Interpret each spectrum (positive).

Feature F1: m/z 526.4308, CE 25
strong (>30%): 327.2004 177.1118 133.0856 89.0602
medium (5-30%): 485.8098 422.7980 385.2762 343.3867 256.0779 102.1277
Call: Ion C27H60NO8+, likely [M+NH4]+ of C27H56O8; structure open. Eluted at 20.2 min.
Chance of each structure for C27H56O8 [M+NH4]+: CCCCCCCCCCCCCOCCOCCOCCOCCOCCOCCOCCO, p=19%; CCCCCCCCCCCC(C)OCCOCCOCCOCCOCCOCCOCCO (in silico), p=10%; not listed, p=71%

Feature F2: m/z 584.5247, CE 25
strong (>30%): 549.4861 313.2725 311.2550 133.0859 89.0601
medium (5-30%): 371.2272 339.2894 [C21H39O3+] 301.2165 [C20H29O2+] 285.2424 [C17H33O3+] 177.1122
Call: Level 4: C35H70NO5+. Eluted at 20.2 min.

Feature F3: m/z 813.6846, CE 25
strong (>30%): 184.0731 [C5H15NO4P+]
weak (<5%): 197.0802 185.0754 86.0965
Call: Level 3: SM 42:2;O2 | C47H93N2O6P | [M+H]+. Eluted at 20.3 min.

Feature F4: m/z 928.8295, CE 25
strong (>30%): 631.5668 [C41H75O4+] 629.5504 [C41H73O4+] 627.5353 [C41H71O4+] 601.5175 579.5350 [C37H71O4+] 95.0858 [C7H11+]
medium (5-30%): 655.5634 603.5354 [C39H71O4+] 109.1011 [C8H13+] 81.0703 [C6H9+]
Call: The ion is C59H110NO6+. Eluted at 20.4 min.

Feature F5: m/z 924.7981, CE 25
strong (>30%): 651.5322 627.5326 625.5172 603.5325 601.5169 579.5295 577.5174 109.1013 [C8H13+] 95.0857 [C7H11+] 81.0703 [C6H9+]
Call: triacylglycerol; TG 56:6; C59H102O6; [M+NH4]+. Eluted at 20.5 min.

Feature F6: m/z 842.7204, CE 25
strong (>30%): 599.5045 [C39H67O4+] 573.4860 547.4709 [C35H63O4+]
medium (5-30%): 601.5167 575.5015 571.4714 [C37H63O4+] 549.4857 545.4556 [C35H61O4+] 95.0857 [C7H11+] 81.0702 [C6H9+]
Call: Ion C53H96NO6+, likely [M+NH4]+ of C53H92O6; structure open. Eluted at 20.5 min.

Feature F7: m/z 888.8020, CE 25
strong (>30%): 615.5286 601.5188 [C39H69O4+] 591.5336 [C38H71O4+] 589.5187 [C38H69O4+] 575.5035 [C37H67O4+] 109.1012 [C8H13+] 95.0858 [C7H11+] 83.0859 [C6H11+] 81.0703 [C6H9+]
medium (5-30%): 123.1169 [C9H15+]
Call: The ion is C56H106NO6+. Eluted at 20.5 min.

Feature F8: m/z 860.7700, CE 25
strong (>30%): 601.5172 587.5037 [C38H67O4+] 575.5026 [C37H67O4+] 563.5026 [C36H67O4+] 561.4872 [C36H65O4+] 184.0730 95.0859 [C7H11+] 81.0704 [C6H9+]
medium (5-30%): 123.1165 [C9H15+] 109.1014 [C8H13+]
Call: Level 3: TG 51:3 | C54H98O6 | [M+NH4]+. Eluted at 20.9 min.

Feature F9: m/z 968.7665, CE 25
strong (>30%): 623.5023 [C41H67O4+] 88.1125
medium (5-30%): 647.5018 313.2740 [C19H37O3+] 119.0856 [C9H11+] 109.1014 [C8H13+] 95.0858 [C7H11+] 93.0703 [C7H9+] 91.0545 [C7H7+] 81.0703 [C6H9+]
Call: The ion is C63H102NO6+. Eluted at 20.9 min.

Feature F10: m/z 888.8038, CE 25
strong (>30%): 615.5003 601.5184 [C39H69O4+] 591.5305 589.5182 [C38H69O4+] 575.5025 [C37H67O4+] 184.0730
medium (5-30%): 577.5178 [C37H69O4+] 109.1012 [C8H13+] 95.0859 [C7H11+] 81.0703 [C6H9+]
Call: Level 3: TG 53:3 | C56H102O6 | [M+NH4]+. Eluted at 21.0 min.

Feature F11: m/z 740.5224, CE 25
strong (>30%): 599.5025 [C39H67O4+] 313.2728
medium (5-30%): 203.1794 [C15H23+] 184.0732 [C5H15NO4P+] 119.0856 [C9H11+] 95.0858 [C7H11+] 81.0703 [C6H9+]
weak (<5%): 239.2358 109.1012 [C8H13+] 85.1015 [C6H13+]
Call: The ion is C41H75NO8P+. Class: Glycerophospholipids. Eluted at 21.0 min.

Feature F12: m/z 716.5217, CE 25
strong (>30%): 575.5022 [C37H67O4+]
medium (5-30%): 184.0729 [C5H15NO4P+] 95.0859 [C7H11+] 81.0704 [C6H9+]
weak (<5%): 109.1012
Call: The ion is C39H75NO8P+. Class: Glycerophospholipids. Eluted at 21.0 min.

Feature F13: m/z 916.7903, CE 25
strong (>30%): 617.5179 [C39H69O5+] 615.4965 603.5338 [C39H71O4+] 601.5185 [C39H69O4+] 589.4803 277.2160 [C18H29O2+] 184.0728 [C9H12O4+•] 109.1012 [C8H13+] 95.0858 [C7H11+] 81.0703 [C6H9+]
Call: Precursor ion composition C57H106NO7+; no structure assigned. Eluted at 21.0 min.

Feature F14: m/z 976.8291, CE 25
strong (>30%): 908.7685 [C58H102NO6+ (C5H8 lost)] 677.5568 631.5607 301.2200 121.1008 [C9H13+] 102.1281 95.0858 [C7H11+] 93.0701 [C7H9+] 88.1125 81.0702 [C6H9+]
Call: The ion is C63H110NO6+. Eluted at 21.0 min.

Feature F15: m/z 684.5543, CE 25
strong (>30%): 339.2890 [C21H39O3+] 337.2724
medium (5-30%): 649.5173 429.0882 359.0291 135.1167 [C10H15+] 121.1015 [C9H13+] 95.0858 [C7H11+] 93.0704 [C7H9+] 81.0703 [C6H9+]
Call: diacylglycerol; DG 40:7; C43H70O5; [M+NH4]+. Eluted at 21.1 min.

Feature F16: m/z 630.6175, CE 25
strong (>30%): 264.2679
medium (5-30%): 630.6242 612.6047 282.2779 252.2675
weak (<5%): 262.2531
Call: Head-group and chain ions give ceramide: Cer 18:1;O2/24:1, C42H81NO3, [M+H-H2O]+. Eluted at 21.1 min.

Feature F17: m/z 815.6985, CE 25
strong (>30%): 184.0730 [C5H15NO4P+]
medium (5-30%): 185.0765
weak (<5%): 86.0968
Call: [M+H]+ of SM 42:1;O2, C47H95N2O6P (rule-based lipid annotation). Only the total of carbons and double bonds is known. Eluted at 21.1 min.

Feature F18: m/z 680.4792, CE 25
strong (>30%): 663.4522 [C42H64O4P+ (NH3 lost)] 607.3896 551.3275 [C34H48O4P+] 495.2667 [C30H40O4P+] 184.0728 [C5H15NO4P+]
medium (5-30%): 635.6803 617.5115 439.1997 301.2150
weak (<5%): 144.9037
Call: The ion is C42H67NO4P+. Eluted at 21.2 min.

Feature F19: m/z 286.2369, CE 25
strong (>30%): 269.2111 [C16H29O3+ (NH3 lost)] 251.2001 [C16H27O2+ (H2O + NH3 lost)]
medium (5-30%): 233.1896 [C16H25O+ (2 H2O + NH3 lost)] 226.9490 223.2054 [C15H27O+ (CH5NO2 lost)] 155.1429 [C10H19O+] 141.1269 [C9H17O+] 122.1050 121.9402 121.1009 [C9H13+]
Call: Ion C16H32NO3+, likely [M+NH4]+ of C16H28O3; structure open. Eluted at 21.3 min.

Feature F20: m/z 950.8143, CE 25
strong (>30%): 653.5473 [C41H74NaO4+] 651.5358 [C41H72NaO4+] 605.5521 [C39H73O4+] 603.5323 [C37H72NaO4+] 601.5168 [C37H70NaO4+] 577.5129 123.1171 [C9H15+] 109.1014 [C8H13+] 95.0857 [C7H11+] 81.0703 [C6H9+]
Call: The ion is C59H109NNaO6+. This ion alone may not settle the call. Eluted at 21.4 min.

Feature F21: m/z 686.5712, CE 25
strong (>30%): 341.3046 [C21H41O3+]
medium (5-30%): 651.5348 [C43H71O4+ (H2O + NH3 lost)] 431.0840 361.0272 359.0243 232.9854 168.0575 [C12H8O+•] 144.9036 109.1012 [C8H13+] 95.0861 [C7H11+]
Call: Ion formula probably C43H76NO5+. Eluted at 21.5 min.

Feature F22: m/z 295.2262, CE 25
strong (>30%): 295.2270 [C18H31O3+ (precursor)] 277.2171 [C18H29O2+ (H2O lost)]
medium (5-30%): 259.2038 241.1955 [C18H25+ (3 H2O lost)] 187.1667 123.1170 [C9H15+] 109.1013 [C8H13+] 107.0853 [C8H11+] 100.1380 81.0702 [C6H9+]
Call: The ion is C18H31O3+. Eluted at 21.8 min.

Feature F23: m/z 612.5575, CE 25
strong (>30%): 577.5171 339.2887 [C21H39O3+] 313.2731 [C19H37O3+]
medium (5-30%): 576.3300 357.0652 355.0698 230.9502 133.0631 95.0855 [C7H11+] 77.8864
Call: diacylglycerol; DG 16:0_18:1; C37H70O5; [M+NH4]+. Eluted at 21.9 min.

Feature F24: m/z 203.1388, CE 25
strong (>30%): 203.1385 [C9H19N2O3+ (precursor)]
medium (5-30%): 144.0655 [C6H10NO3+ (C3H9N lost)] 98.0603 [C5H8NO+]
weak (<5%): 185.0970 157.0992 155.1028 133.1002
Call: The ion is C9H19N2O3+. Eluted at 21.9 min.
Chance of each structure for C9H19N2O3 [M]+: C[N+](C)(C)CCCC(=O)NCC(=O)O (in silico), p=9%; C[N+](C)(C)CC(=O)NCCCC(=O)O (in silico), p=5%; CC(NC(=O)CC[N+](C)(C)C)C(=O)O (in silico), p=3%; not listed, p=83%

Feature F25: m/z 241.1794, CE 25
strong (>30%): 229.0381 223.1690 [C14H23O2+ (H2O lost)] 205.1584 [C14H21O+ (2 H2O lost)] 121.1011 [C9H13+] 113.0961 [C7H13O+] 102.1280 95.0859 [C7H11+]
medium (5-30%): 187.1487 [C14H19+ (3 H2O lost)] 177.0910 127.1108
Call: The ion is C14H25O3+. Eluted at 22.3 min.

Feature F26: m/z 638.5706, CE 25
strong (>30%): 603.5336 [C39H71O4+ (H2O + NH3 lost)] 341.3047 [C21H41O3+] 339.2869 337.2740 [C21H37O3+]
medium (5-30%): 628.5471 295.2581 229.7756 184.0728 110.9353 95.0855 [C7H11+]
Call: [M+NH4]+ of DG 18:0_18:2, C39H72O5 (rule-based lipid annotation). Eluted at 22.3 min.

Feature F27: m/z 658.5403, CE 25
strong (>30%): 313.2729
medium (5-30%): 623.5029 [C41H67O4+ (H2O + NH3 lost)] 385.2725 337.2728 311.2373 [C22H31O+] 133.0858 109.1017 [C8H13+] 95.0855 [C7H11+] 89.0599 81.0702 [C6H9+]
Call: Fragments are those of a diacylglycerol. Mass fits DG 16:0_22:6, C41H68O5, as [M+NH4]+. Eluted at 22.4 min.

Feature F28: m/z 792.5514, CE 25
strong (>30%): 651.5358 [C43H71O4+] 493.3874
medium (5-30%): 603.5332 577.5168 575.5004 331.2340 184.0729 [C5H15NO4P+] 109.1012 [C8H13+] 95.0858 [C7H11+] 81.0700 [C6H9+]
Call: The ion is C45H79NO8P+. Class: Glycerophospholipids. Eluted at 22.5 min.

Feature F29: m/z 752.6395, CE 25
strong (>30%): 577.5164 479.3732 [C29H51O5+] 453.3567 [C27H49O5+] 95.0862 [C7H11+]
medium (5-30%): 405.4617 308.0055 231.2845 144.9057 114.9462 88.1125
Call: The ion is C45H86NO7+. Eluted at 22.9 min.

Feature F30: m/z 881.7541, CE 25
strong (>30%): 881.7538 [C55H102NaO6+ (precursor)]
medium (5-30%): 625.5167 [C39H70NaO4+] 599.5018 [C37H68NaO4+]
weak (<5%): 603.5363 579.5300 577.5182 229.1221 [C15H17O2+] 97.9697 95.0861 [C7H11+] 81.0701 [C6H9+]
Call: Ion C55H102NaO6+, likely [M+Na]+ of C55H102O6; structure open. Eluted at 23.0 min.

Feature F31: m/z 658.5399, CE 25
strong (>30%): 313.2730 [C19H37O3+]
medium (5-30%): 623.5032 [C41H67O4+ (H2O + NH3 lost)] 311.2374 [C22H31O+] 301.2107 293.2259 [C22H29+] 133.0859 95.0860 [C7H11+] 89.0601 85.1015 [C6H13+] 81.0704 [C6H9+]
Call: Ion C41H72NO5+, likely [M+NH4]+ of C41H68O5; structure open. Eluted at 23.4 min.

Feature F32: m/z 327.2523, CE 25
strong (>30%): 327.2543 [C19H35O4+ (precursor)] 109.1011 [C8H13+] 95.0854 [C7H11+] 89.0597 81.0702 [C6H9+]
medium (5-30%): 301.2491 301.2127 235.2049 123.1161 [C9H15+] 97.1013 [C7H13+]
Call: The ion is C19H35O4+. Eluted at 23.6 min.

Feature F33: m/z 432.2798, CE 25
strong (>30%): 177.1107 133.0855 [C6H13O3+] 119.0856 [C9H11+] 89.0598 [C4H9O2+]
Call: Nonaethylene glycol, OCCOCCOCCOCCOCCOCCOCCOCCOCCO or a close isomer (C18H38O10, [M+NH4]+). Eluted at 23.9 min.
Chance of each structure for C18H38O10 [M+NH4]+: Nonaethylene glycol, OCCOCCOCCOCCOCCOCCOCCOCCOCCO, p=45%; not listed, p=55%

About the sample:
Acquired on: Thermo Q Exactive Plus Orbitrap
Run details: method: positive mode, reversed phase C18; run type: pooled QC; chromatography: Reversed phase; ACQUITY UPLC CSH C18 (100 x 2.1mm,1.7um); material: Liver
Project: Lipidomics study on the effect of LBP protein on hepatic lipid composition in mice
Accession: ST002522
